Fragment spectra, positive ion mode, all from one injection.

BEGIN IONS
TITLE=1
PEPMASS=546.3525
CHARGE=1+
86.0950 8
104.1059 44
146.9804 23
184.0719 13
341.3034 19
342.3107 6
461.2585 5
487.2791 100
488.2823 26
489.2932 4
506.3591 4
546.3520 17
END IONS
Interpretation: Characteristic ions: 104.1059 choline. C26H54NO7P, seen as [M+Na]+: LPC 18:0. Class: lysophosphatidylcholine. Observed at 427 s.

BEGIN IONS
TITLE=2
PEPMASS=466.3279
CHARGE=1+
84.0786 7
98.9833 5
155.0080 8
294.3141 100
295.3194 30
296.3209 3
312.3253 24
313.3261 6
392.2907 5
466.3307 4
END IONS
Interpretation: Peaks explained: 312.3253 C20H42NO+, 294.3141 C20H40N+. Likely formula C23H48NO6P ([M+H]+, ion C23H49NO6P+). Likely class: Glycerophospholipids. Observed at 434 s.
Ranked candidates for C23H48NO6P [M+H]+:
  CCCCCCCCC=CCCCCCCCCNCCOP(=O)(O)OCC(O)CO (in silico): 0.09
  something else: 0.91

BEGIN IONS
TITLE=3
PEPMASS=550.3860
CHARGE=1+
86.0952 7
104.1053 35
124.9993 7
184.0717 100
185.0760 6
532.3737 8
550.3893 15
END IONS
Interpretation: Peaks explained: 532.3737 C28H55NO6P+, 184.0717 C5H15NO4P+, 104.1053 C5H14NO+, 86.0952 C5H12N+. lysophosphatidylcholine; LPC 20:1; C28H56NO7P; [M+H]+. The chain is known only by its carbons and double bonds. Observed at 435 s.

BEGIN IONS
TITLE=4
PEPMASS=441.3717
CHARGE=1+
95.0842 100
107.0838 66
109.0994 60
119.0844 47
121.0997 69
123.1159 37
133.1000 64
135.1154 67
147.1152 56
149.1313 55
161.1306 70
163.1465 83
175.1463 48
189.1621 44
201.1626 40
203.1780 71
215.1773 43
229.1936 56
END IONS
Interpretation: Main product ions: 203.1780 C15H23+, 163.1465 C12H19+, 95.0842 C7H11+. Level 2: Soyaspongenol C | C30H48O2 | [M+H]+ | CC1(C)C=CC2(C)CCC3(C)C(=CCC4C5(C)CCC(O)C(C)(CO)C5CCC43C)C2C1. Compound class: Lipids and lipid-like molecules > Prenol lipids. Observed at 437 s.

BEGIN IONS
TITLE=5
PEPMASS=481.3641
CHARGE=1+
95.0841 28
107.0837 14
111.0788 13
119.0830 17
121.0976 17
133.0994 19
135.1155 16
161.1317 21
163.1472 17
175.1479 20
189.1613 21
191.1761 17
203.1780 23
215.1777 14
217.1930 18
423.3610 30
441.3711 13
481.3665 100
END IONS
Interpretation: Fragment formulas: 423.3610 C30H47O+, 203.1780 C15H23+, 189.1613 C14H21+, 161.1317 C12H17+, 133.0994 C10H13+, 95.0841 C7H11+. Level 4: C32H49O3+. Observed at 437 s.

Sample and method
Organism: Homo sapiens
Instrument: maXis
Preparation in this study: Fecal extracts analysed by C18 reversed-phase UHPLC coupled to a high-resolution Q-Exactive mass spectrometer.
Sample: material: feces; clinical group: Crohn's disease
Data set: IBD Severity Part 2 Human Samples
